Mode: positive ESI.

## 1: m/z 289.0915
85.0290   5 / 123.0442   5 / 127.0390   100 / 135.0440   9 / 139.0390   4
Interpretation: Composition C12H17O8+; not identified further. CE 27.5.
Peak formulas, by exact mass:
135.0440 = C8H7O2+
127.0390 = C6H7O3+
123.0442 = C7H7O2+
85.0290 = C4H5O2+

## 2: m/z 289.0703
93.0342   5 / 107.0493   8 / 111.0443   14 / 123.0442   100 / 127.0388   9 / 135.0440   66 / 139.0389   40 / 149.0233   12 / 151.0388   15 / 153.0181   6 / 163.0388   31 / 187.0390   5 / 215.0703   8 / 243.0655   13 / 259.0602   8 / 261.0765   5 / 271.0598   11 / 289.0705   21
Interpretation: Likely formula C15H12O6 ([M+H]+, ion C15H13O6+). CE 27.5.
Structure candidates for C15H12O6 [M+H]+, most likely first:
0.09 O=C1Cc2c(O)cc(O)cc2OC1c1ccc(O)c(O)c1
0.05 4-(5,7-dihydroxy-2H-chromen-3-yl)benzene-1,2,3-triol, Oc1cc(O)c2c(c1)OCC(c1ccc(O)c(O)c1O)=C2
0.03 2-(2,6-dihydroxyphenyl)-5,7-dihydroxy-4H-chromen-3-one, O=C1Cc2c(O)cc(O)cc2OC1c1c(O)cccc1O
0.83 not listed
Peak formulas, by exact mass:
289.0705 = C15H13O6+ (precursor)
271.0598 = C15H11O5+ (loss of H2O)
261.0765 = C14H13O5+ (loss of CO)
259.0602 = C14H11O5+ (loss of CH2O)
243.0655 = C14H11O4+ (loss of CH2O2)
215.0703 = C13H11O3+ (loss of C2H2O3)
187.0390 = C11H7O3+
163.0388 = C9H7O3+
153.0181 = C7H5O4+
151.0388 = C8H7O3+
149.0233 = C8H5O3+
139.0389 = C7H7O3+
135.0440 = C8H7O2+
127.0388 = C6H7O3+
123.0442 = C7H7O2+
111.0443 = C6H7O2+
107.0493 = C7H7O+
93.0342 = C6H5O+

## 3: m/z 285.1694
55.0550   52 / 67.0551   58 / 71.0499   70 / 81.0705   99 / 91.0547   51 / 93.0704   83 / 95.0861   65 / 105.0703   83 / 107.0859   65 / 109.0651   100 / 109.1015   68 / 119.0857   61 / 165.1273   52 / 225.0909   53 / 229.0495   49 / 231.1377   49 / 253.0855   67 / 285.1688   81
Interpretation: Composition C15H25O5+; not identified further. CE 27.5.
Peak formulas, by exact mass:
285.1688 = C15H25O5+ (precursor)
231.1377 = C15H19O2+ (loss of 3 H2O)
165.1273 = C11H17O+
119.0857 = C9H11+
109.1015 = C8H13+
109.0651 = C7H9O+
107.0859 = C8H11+
105.0703 = C8H9+
95.0861 = C7H11+
93.0704 = C7H9+
91.0547 = C7H7+
81.0705 = C6H9+
71.0499 = C4H7O+
67.0551 = C5H7+
55.0550 = C4H7+

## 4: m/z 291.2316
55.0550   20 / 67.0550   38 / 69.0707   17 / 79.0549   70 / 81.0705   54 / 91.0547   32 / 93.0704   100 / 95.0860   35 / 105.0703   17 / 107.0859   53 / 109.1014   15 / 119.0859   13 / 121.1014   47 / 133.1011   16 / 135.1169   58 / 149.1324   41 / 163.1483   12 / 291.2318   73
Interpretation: Composition C19H31O2+; not identified further. CE 27.5.
Peak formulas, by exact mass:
291.2318 = C19H31O2+ (precursor)
163.1483 = C12H19+
149.1324 = C11H17+
135.1169 = C10H15+
133.1011 = C10H13+
121.1014 = C9H13+
119.0859 = C9H11+
109.1014 = C8H13+
107.0859 = C8H11+
105.0703 = C8H9+
95.0860 = C7H11+
93.0704 = C7H9+
91.0547 = C7H7+
81.0705 = C6H9+
79.0549 = C6H7+
69.0707 = C5H9+
67.0550 = C5H7+
55.0550 = C4H7+

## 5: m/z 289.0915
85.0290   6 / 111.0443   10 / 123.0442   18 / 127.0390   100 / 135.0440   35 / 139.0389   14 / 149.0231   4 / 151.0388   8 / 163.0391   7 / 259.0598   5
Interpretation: Composition C12H17O8+; not identified further. Likely class: Organooxygen compounds. CE 27.5.
Peak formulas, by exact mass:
163.0391 = C9H7O3+
151.0388 = C8H7O3+
149.0231 = C8H5O3+
139.0389 = C7H7O3+
135.0440 = C8H7O2+
127.0390 = C6H7O3+
123.0442 = C7H7O2+
111.0443 = C6H7O2+
85.0290 = C4H5O2+

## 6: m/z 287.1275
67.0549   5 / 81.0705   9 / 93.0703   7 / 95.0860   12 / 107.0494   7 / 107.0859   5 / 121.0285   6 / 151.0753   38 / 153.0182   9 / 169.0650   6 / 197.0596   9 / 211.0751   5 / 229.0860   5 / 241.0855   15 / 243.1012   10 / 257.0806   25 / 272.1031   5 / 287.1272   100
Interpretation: Composition C17H19O4+; not identified further. CE 27.5.
Peak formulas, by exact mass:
287.1272 = C17H19O4+ (precursor)
257.0806 = C15H13O4+ (loss of C2H6)
243.1012 = C15H15O3+ (loss of C2H4O)
241.0855 = C15H13O3+ (loss of C2H6O)
229.0860 = C14H13O3+ (loss of C3H6O)
211.0751 = C14H11O2+ (loss of C3H8O2)
197.0596 = C13H9O2+ (loss of C4H10O2)
169.0650 = C12H9O+
153.0182 = C7H5O4+
151.0753 = C9H11O2+
121.0285 = C7H5O2+
107.0859 = C8H11+
107.0494 = C7H7O+
95.0860 = C7H11+
93.0703 = C7H9+
81.0705 = C6H9+
67.0549 = C5H7+

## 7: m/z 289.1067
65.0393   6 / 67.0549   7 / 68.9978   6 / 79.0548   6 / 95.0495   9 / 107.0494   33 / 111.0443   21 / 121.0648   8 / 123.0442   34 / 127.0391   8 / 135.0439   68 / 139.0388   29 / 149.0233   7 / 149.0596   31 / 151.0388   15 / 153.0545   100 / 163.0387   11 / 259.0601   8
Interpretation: Likely formula C16H16O5 ([M+H]+, ion C16H17O5+). CE 27.5.
Peak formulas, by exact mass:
259.0601 = C14H11O5+ (loss of C2H6)
163.0387 = C9H7O3+
153.0545 = C8H9O3+
151.0388 = C8H7O3+
149.0596 = C9H9O2+
149.0233 = C8H5O3+
139.0388 = C7H7O3+
135.0439 = C8H7O2+
127.0391 = C6H7O3+
123.0442 = C7H7O2+
121.0648 = C8H9O+
111.0443 = C6H7O2+
107.0494 = C7H7O+
95.0495 = C6H7O+
79.0548 = C6H7+
68.9978 = C3HO2+
67.0549 = C5H7+
65.0393 = C5H5+

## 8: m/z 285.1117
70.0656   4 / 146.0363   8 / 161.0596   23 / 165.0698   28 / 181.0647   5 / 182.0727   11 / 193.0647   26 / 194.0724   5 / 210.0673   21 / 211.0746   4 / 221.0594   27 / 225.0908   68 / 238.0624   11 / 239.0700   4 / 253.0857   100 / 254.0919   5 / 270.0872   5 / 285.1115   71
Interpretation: Composition C17H17O4+; not identified further. CE 27.5.
Peak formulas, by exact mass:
285.1115 = C17H17O4+ (precursor)
253.0857 = C16H13O3+ (loss of CH4O)
238.0624 = C15H10O3+•
225.0908 = C15H13O2+ (loss of C2H4O2)
221.0594 = C15H9O2+ (loss of C2H8O2)
210.0673 = C14H10O2+•
193.0647 = C14H9O+ (loss of C3H8O3)
182.0727 = C13H10O+•
181.0647 = C13H9O+
165.0698 = C13H9+
161.0596 = C10H9O2+

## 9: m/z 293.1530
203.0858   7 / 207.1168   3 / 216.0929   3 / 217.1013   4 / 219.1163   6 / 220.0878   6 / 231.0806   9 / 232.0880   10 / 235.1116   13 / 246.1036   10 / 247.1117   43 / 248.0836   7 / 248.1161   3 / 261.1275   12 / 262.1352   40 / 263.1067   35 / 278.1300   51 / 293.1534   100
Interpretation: Composition C20H21O2+; not identified further. CE 27.5.
Structure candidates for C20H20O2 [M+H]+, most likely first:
0.21 5-ethenyl-2,7-dimethoxy-1,6-dimethylphenanthrene, C=Cc1c(C)c(OC)cc2ccc3c(C)c(OC)ccc3c12
0.79 not listed
Peak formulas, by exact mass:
293.1534 = C20H21O2+ (precursor)
278.1300 = C19H18O2+•
263.1067 = C18H15O2+ (loss of C2H6)
262.1352 = C19H18O+•
261.1275 = C19H17O+ (loss of CH4O)
247.1117 = C18H15O+ (loss of C2H6O)
246.1036 = C18H14O+•
235.1116 = C17H15O+ (loss of C3H6O)
232.0880 = C17H12O+•
231.0806 = C17H11O+ (loss of C3H10O)
220.0878 = C16H12O+•
219.1163 = C17H15+ (loss of C3H6O2)
217.1013 = C17H13+ (loss of C3H8O2)
207.1168 = C16H15+ (loss of C4H6O2)
203.0858 = C16H11+ (loss of C4H10O2)

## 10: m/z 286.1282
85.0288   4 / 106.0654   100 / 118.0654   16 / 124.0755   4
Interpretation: Likely formula C13H19NO6 ([M+H]+, ion C13H20NO6+). CE 27.5.
Structure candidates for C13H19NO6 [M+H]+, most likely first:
0.24 Nc1ccccc1COC1OC(CO)C(O)C(O)C1O
0.09 OCc1ccccc1NC1OC(CO)C(O)C(O)C1O (in silico)
0.67 not listed
Peak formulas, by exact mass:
118.0654 = C8H8N+
106.0654 = C7H8N+
85.0288 = C4H5O2+

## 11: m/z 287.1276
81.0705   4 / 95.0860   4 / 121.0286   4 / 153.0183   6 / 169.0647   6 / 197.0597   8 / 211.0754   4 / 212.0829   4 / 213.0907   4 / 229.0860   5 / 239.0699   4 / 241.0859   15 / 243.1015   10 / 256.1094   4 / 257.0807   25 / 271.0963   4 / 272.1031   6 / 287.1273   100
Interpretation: Composition C17H19O4+; not identified further. CE 27.5.
Peak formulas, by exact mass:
287.1273 = C17H19O4+ (precursor)
271.0963 = C16H15O4+ (loss of CH4)
257.0807 = C15H13O4+ (loss of C2H6)
256.1094 = C16H16O3+•
243.1015 = C15H15O3+ (loss of C2H4O)
241.0859 = C15H13O3+ (loss of C2H6O)
239.0699 = C15H11O3+ (loss of C2H8O)
229.0860 = C14H13O3+ (loss of C3H6O)
213.0907 = C14H13O2+ (loss of C3H6O2)
212.0829 = C14H12O2+•
211.0754 = C14H11O2+ (loss of C3H8O2)
197.0597 = C13H9O2+ (loss of C4H10O2)
169.0647 = C12H9O+
153.0183 = C7H5O4+
121.0286 = C7H5O2+
95.0860 = C7H11+
81.0705 = C6H9+

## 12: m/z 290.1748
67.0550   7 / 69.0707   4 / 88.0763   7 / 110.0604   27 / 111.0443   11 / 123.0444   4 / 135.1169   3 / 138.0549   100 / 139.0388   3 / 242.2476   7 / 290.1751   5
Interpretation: Composition C17H24NO3+; not identified further. CE 27.5.
Peak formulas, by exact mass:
290.1751 = C17H24NO3+ (precursor)
138.0549 = C7H8NO2+
111.0443 = C6H7O2+
110.0604 = C6H8NO+
88.0763 = C4H10NO+
69.0707 = C5H9+
67.0550 = C5H7+

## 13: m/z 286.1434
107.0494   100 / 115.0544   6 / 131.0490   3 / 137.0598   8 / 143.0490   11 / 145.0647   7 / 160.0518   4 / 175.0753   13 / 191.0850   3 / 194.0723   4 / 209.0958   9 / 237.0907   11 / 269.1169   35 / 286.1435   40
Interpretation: Putatively Coclaurine (C17H19NO3, [M+H]+): C1(Cc2ccc(O)cc2)NCCc2cc(OC)c(O)cc21. CE 27.5.
Peak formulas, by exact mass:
286.1435 = C17H20NO3+ (precursor)
269.1169 = C17H17O3+ (loss of NH3)
237.0907 = C16H13O2+ (loss of CH7NO)
209.0958 = C15H13O+ (loss of C2H7NO2)
191.0850 = C15H11+ (loss of C2H9NO3)
175.0753 = C11H11O2+
145.0647 = C10H9O+
143.0490 = C10H7O+
137.0598 = C8H9O2+
131.0490 = C9H7O+
115.0544 = C9H7+
107.0494 = C7H7O+ hydroxybenzyl

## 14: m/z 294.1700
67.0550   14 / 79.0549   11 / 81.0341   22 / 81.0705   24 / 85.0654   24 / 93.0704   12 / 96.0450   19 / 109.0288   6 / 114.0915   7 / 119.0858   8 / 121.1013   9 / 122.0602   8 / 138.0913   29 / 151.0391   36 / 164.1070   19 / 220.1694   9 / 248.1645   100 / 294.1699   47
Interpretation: Composition C16H24NO4+; not identified further. CE 27.5.
Peak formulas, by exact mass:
294.1699 = C16H24NO4+ (precursor)
248.1645 = C15H22NO2+ (loss of CH2O2)
220.1694 = C14H22NO+ (loss of C2H2O3)
164.1070 = C10H14NO+
151.0391 = C8H7O3+
138.0913 = C8H12NO+
122.0602 = C7H8NO+
121.1013 = C9H13+
119.0858 = C9H11+
114.0915 = C6H12NO+
109.0288 = C6H5O2+
96.0450 = C5H6NO+
93.0704 = C7H9+
85.0654 = C5H9O+
81.0705 = C6H9+
81.0341 = C5H5O+
79.0549 = C6H7+
67.0550 = C5H7+

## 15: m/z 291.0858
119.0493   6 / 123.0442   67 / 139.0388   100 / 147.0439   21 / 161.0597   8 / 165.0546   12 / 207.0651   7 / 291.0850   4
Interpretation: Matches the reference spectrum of epicatechin. Formula C15H14O6, ion [M+H]+, structure Oc1cc(O)c2c(c1)OC(c1ccc(O)c(O)c1)C(O)C2. The spectrum does not separate it from 3`,4,4`,5,7-Pentahydroxyflavan (Oc1cc(O)c2c(c1)OC(c1ccc(O)c(O)c1)CC2O). CE 27.5.
Peak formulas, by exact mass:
291.0850 = C15H15O6+ (precursor)
207.0651 = C11H11O4+ (loss of C4H4O2)
165.0546 = C9H9O3+
161.0597 = C10H9O2+
147.0439 = C9H7O2+
139.0388 = C7H7O3+
123.0442 = C7H7O2+
119.0493 = C8H7O+

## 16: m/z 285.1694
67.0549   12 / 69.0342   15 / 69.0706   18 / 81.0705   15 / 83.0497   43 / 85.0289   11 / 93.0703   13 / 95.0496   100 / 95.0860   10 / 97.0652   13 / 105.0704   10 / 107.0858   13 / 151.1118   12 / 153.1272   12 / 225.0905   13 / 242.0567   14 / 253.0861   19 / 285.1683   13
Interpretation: Likely formula C15H24O5 ([M+H]+, ion C15H25O5+). CE 27.5.
Peak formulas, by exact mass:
285.1683 = C15H25O5+ (precursor)
153.1272 = C10H17O+
151.1118 = C10H15O+
107.0858 = C8H11+
105.0704 = C8H9+
97.0652 = C6H9O+
95.0860 = C7H11+
95.0496 = C6H7O+
93.0703 = C7H9+
85.0289 = C4H5O2+
83.0497 = C5H7O+
81.0705 = C6H9+
69.0706 = C5H9+
69.0342 = C4H5O+
67.0549 = C5H7+

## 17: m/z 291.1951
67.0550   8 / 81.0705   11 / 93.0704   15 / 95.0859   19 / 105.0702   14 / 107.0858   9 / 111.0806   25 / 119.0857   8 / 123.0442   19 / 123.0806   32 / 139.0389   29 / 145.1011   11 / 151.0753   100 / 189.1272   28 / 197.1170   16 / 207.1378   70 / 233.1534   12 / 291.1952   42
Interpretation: Composition C18H27O3+; not identified further. CE 27.5.
Peak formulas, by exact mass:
291.1952 = C18H27O3+ (precursor)
233.1534 = C15H21O2+ (loss of C3H6O)
207.1378 = C13H19O2+ (loss of C5H8O)
197.1170 = C11H17O3+ (loss of C7H10)
189.1272 = C13H17O+
151.0753 = C9H11O2+
145.1011 = C11H13+
139.0389 = C7H7O3+
123.0806 = C8H11O+
123.0442 = C7H7O2+
119.0857 = C9H11+
111.0806 = C7H11O+
107.0858 = C8H11+
105.0702 = C8H9+
95.0859 = C7H11+
93.0704 = C7H9+
81.0705 = C6H9+
67.0550 = C5H7+

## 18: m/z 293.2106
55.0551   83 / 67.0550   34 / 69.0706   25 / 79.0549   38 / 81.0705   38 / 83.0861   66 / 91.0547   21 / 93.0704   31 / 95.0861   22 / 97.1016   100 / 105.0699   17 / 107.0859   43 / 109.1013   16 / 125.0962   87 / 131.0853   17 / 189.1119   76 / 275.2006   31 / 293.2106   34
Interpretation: Composition C18H29O3+; not identified further. CE 27.5.
Structure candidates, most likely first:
0.09 10-OPDA, CCC=CCC1C=CC(=O)C1CCCCCCCC(=O)O as [M+H]+
0.04 8-(3-hydroxy-5-oxo-2-pent-2-enylcyclopentyl)octanoic acid, CCC=CCC1C(O)CC(=O)C1CCCCCCCC(=O)O as [M+H-H2O]+
0.87 not listed
Peak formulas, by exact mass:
293.2106 = C18H29O3+ (precursor)
275.2006 = C18H27O2+ (loss of H2O)
131.0853 = C10H11+
125.0962 = C8H13O+
109.1013 = C8H13+
107.0859 = C8H11+
105.0699 = C8H9+
97.1016 = C7H13+
95.0861 = C7H11+
93.0704 = C7H9+
91.0547 = C7H7+
83.0861 = C6H11+
81.0705 = C6H9+
79.0549 = C6H7+
69.0706 = C5H9+
67.0550 = C5H7+
55.0551 = C4H7+

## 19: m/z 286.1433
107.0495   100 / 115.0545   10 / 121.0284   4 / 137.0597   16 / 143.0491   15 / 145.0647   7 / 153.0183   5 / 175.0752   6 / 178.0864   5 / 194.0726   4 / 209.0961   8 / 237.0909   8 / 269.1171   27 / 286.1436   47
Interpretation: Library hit: Coclaurine; C17H19NO3; [M+H]+; COc1cc2c(cc1O)C(Cc1ccc(O)cc1)NCC2. CE 27.5.
Peak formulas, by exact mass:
286.1436 = C17H20NO3+ (precursor)
269.1171 = C17H17O3+ (loss of NH3)
237.0909 = C16H13O2+ (loss of CH7NO)
209.0961 = C15H13O+ (loss of C2H7NO2)
178.0864 = C10H12NO2+ (piece *C1NCCc2cc(OC)c(O)cc21)
175.0752 = C11H11O2+
145.0647 = C10H9O+
143.0491 = C10H7O+
137.0597 = C8H9O2+
115.0545 = C9H7+
107.0495 = C7H7O+ hydroxybenzyl

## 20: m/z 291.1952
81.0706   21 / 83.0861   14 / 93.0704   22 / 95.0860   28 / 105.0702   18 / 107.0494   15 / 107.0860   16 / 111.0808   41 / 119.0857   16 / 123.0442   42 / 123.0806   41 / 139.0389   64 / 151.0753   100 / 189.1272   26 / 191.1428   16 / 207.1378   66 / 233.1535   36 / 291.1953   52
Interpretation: Composition C18H27O3+; not identified further. CE 27.5.
Peak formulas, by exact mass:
291.1953 = C18H27O3+ (precursor)
233.1535 = C15H21O2+ (loss of C3H6O)
207.1378 = C13H19O2+ (loss of C5H8O)
191.1428 = C13H19O+
189.1272 = C13H17O+
151.0753 = C9H11O2+
139.0389 = C7H7O3+
123.0806 = C8H11O+
123.0442 = C7H7O2+
119.0857 = C9H11+
111.0808 = C7H11O+
107.0860 = C8H11+
107.0494 = C7H7O+
105.0702 = C8H9+
95.0860 = C7H11+
93.0704 = C7H9+
83.0861 = C6H11+
81.0706 = C6H9+

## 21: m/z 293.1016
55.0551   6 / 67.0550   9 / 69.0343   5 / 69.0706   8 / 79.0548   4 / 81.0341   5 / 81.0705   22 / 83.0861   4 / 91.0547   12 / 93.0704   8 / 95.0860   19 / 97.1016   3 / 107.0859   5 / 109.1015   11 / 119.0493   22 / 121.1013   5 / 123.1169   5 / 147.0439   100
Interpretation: Composition C15H17O6+; not identified further. CE 27.5.
Peak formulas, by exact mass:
147.0439 = C9H7O2+
121.1013 = C9H13+
119.0493 = C8H7O+
109.1015 = C8H13+
107.0859 = C8H11+
95.0860 = C7H11+
93.0704 = C7H9+
91.0547 = C7H7+
81.0705 = C6H9+
81.0341 = C5H5O+
69.0706 = C5H9+
69.0343 = C4H5O+
67.0550 = C5H7+
55.0551 = C4H7+

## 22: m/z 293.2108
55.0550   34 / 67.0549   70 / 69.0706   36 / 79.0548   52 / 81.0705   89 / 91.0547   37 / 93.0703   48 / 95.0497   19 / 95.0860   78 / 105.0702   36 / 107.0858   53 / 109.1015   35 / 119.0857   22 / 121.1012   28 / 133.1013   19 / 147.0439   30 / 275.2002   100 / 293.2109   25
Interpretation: Composition C18H29O3+; not identified further. CE 27.5.
Peak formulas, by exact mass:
293.2109 = C18H29O3+ (precursor)
275.2002 = C18H27O2+ (loss of H2O)
147.0439 = C9H7O2+
133.1013 = C10H13+
121.1012 = C9H13+
119.0857 = C9H11+
109.1015 = C8H13+
107.0858 = C8H11+
105.0702 = C8H9+
95.0860 = C7H11+
95.0497 = C6H7O+
93.0703 = C7H9+
91.0547 = C7H7+
81.0705 = C6H9+
79.0548 = C6H7+
69.0706 = C5H9+
67.0549 = C5H7+
55.0550 = C4H7+

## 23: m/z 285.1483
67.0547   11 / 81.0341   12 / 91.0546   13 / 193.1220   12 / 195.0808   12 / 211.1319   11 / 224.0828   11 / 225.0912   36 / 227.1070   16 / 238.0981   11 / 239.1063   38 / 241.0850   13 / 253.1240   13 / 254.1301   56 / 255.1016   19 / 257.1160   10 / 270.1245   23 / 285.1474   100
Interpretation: Composition C18H21O3+; not identified further. CE 27.5.
Peak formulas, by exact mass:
285.1474 = C18H21O3+ (precursor)
270.1245 = C17H18O3+•
255.1016 = C16H15O3+ (loss of C2H6)
254.1301 = C17H18O2+•
239.1063 = C16H15O2+ (loss of C2H6O)
238.0981 = C16H14O2+•
227.1070 = C15H15O2+ (loss of C3H6O)
225.0912 = C15H13O2+ (loss of C3H8O)
224.0828 = C15H12O2+•
195.0808 = C14H11O+ (loss of C4H10O2)
193.1220 = C12H17O2+ (loss of C6H4O)
91.0546 = C7H7+
81.0341 = C5H5O+
67.0547 = C5H7+

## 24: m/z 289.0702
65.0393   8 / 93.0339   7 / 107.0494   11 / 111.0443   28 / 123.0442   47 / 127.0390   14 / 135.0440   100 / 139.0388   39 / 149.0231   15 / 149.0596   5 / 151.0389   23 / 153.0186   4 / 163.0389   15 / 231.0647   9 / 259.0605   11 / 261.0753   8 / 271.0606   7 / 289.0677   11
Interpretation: Likely formula C15H12O6 ([M+H]+, ion C15H13O6+). CE 27.5.
Structure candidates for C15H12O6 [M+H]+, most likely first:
0.11 2-(3,4-dihydroxyphenyl)-2H-chromene-3,5,7-triol, OC1=Cc2c(O)cc(O)cc2OC1c1ccc(O)c(O)c1
0.03 O=C1Oc2cc(O)cc(O)c2CC1c1ccc(O)cc1O
0.03 2-(2,6-dihydroxyphenyl)-5,7-dihydroxy-4H-chromen-3-one, O=C1Cc2c(O)cc(O)cc2OC1c1c(O)cccc1O
0.83 not listed
Peak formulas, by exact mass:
289.0677 = C15H13O6+ (precursor)
271.0606 = C15H11O5+ (loss of H2O)
261.0753 = C14H13O5+ (loss of CO)
259.0605 = C14H11O5+ (loss of CH2O)
231.0647 = C13H11O4+ (loss of C2H2O2)
163.0389 = C9H7O3+
153.0186 = C7H5O4+
151.0389 = C8H7O3+
149.0596 = C9H9O2+
149.0231 = C8H5O3+
139.0388 = C7H7O3+
135.0440 = C8H7O2+
127.0390 = C6H7O3+
123.0442 = C7H7O2+
111.0443 = C6H7O2+
107.0494 = C7H7O+
93.0339 = C6H5O+
65.0393 = C5H5+

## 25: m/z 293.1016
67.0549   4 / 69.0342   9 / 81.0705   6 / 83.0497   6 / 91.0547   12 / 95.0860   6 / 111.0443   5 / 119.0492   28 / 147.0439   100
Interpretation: Composition C15H17O6+; not identified further. CE 27.5.
Peak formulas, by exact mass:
147.0439 = C9H7O2+
119.0492 = C8H7O+
111.0443 = C6H7O2+
95.0860 = C7H11+
91.0547 = C7H7+
83.0497 = C5H7O+
81.0705 = C6H9+
69.0342 = C4H5O+
67.0549 = C5H7+

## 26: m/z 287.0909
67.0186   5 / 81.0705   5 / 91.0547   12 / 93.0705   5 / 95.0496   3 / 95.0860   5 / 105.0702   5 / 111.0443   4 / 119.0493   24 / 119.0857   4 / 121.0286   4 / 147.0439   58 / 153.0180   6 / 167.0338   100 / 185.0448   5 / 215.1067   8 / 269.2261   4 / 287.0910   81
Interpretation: C16H14O5, [M+H]+: Sakuranetin or an isomer (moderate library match). COc1cc(O)c2c(c1)OC(c1ccc(O)cc1)CC2=O. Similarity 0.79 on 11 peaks. CE 27.5.
Peak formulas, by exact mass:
287.0910 = C16H15O5+ (precursor)
185.0448 = C8H9O5+
167.0338 = C8H7O4+
147.0439 = C9H7O2+
119.0493 = C8H7O+
111.0443 = C6H7O2+
95.0496 = C6H7O+
91.0547 = C7H7+
67.0186 = C4H3O+

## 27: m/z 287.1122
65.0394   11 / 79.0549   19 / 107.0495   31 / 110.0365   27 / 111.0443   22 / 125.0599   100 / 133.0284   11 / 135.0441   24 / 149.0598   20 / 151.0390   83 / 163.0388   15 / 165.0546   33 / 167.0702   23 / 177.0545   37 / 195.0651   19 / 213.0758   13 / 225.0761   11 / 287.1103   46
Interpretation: Likely formula C13H18O7 ([M+H]+, ion C13H19O7+). CE 27.5.
Peak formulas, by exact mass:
287.1103 = C13H19O7+ (precursor)
225.0761 = C11H13O5+ (loss of C2H6O2)
213.0758 = C10H13O5+ (loss of C3H6O2)
195.0651 = C10H11O4+ (loss of C3H8O3)
177.0545 = C10H9O3+
167.0702 = C9H11O3+
165.0546 = C9H9O3+
151.0390 = C8H7O3+
149.0598 = C9H9O2+
135.0441 = C8H7O2+
133.0284 = C8H5O2+
125.0599 = C7H9O2+
111.0443 = C6H7O2+
110.0365 = C6H6O2+•
107.0495 = C7H7O+
79.0549 = C6H7+
65.0394 = C5H5+

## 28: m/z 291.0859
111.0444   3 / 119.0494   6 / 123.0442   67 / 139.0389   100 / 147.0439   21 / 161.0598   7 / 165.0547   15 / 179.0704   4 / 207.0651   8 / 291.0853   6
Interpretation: [M+H]+ of epicatechin (C15H14O6); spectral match. Oc1cc(O)c2c(c1)OC(c1ccc(O)c(O)c1)C(O)C2 The spectrum does not separate it from 3`,4,4`,5,7-Pentahydroxyflavan (Oc1cc(O)c2c(c1)OC(c1ccc(O)c(O)c1)CC2O). CE 27.5.
Peak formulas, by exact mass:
291.0853 = C15H15O6+ (precursor)
207.0651 = C11H11O4+ (loss of C4H4O2)
179.0704 = C10H11O3+
165.0547 = C9H9O3+
161.0598 = C10H9O2+
147.0439 = C9H7O2+
139.0389 = C7H7O3+
123.0442 = C7H7O2+
119.0494 = C8H7O+
111.0444 = C6H7O2+

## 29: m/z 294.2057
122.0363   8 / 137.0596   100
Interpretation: Composition C17H28NO3+; not identified further. CE 27.5.
Peak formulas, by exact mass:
137.0596 = C8H9O2+

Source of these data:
Species named by the depositors: Cinnamomum camphora
Instrument: Q Exactive
Dataset: Reference metabolome of Cinnamomum camphora, several tissues, redundant spectra removed
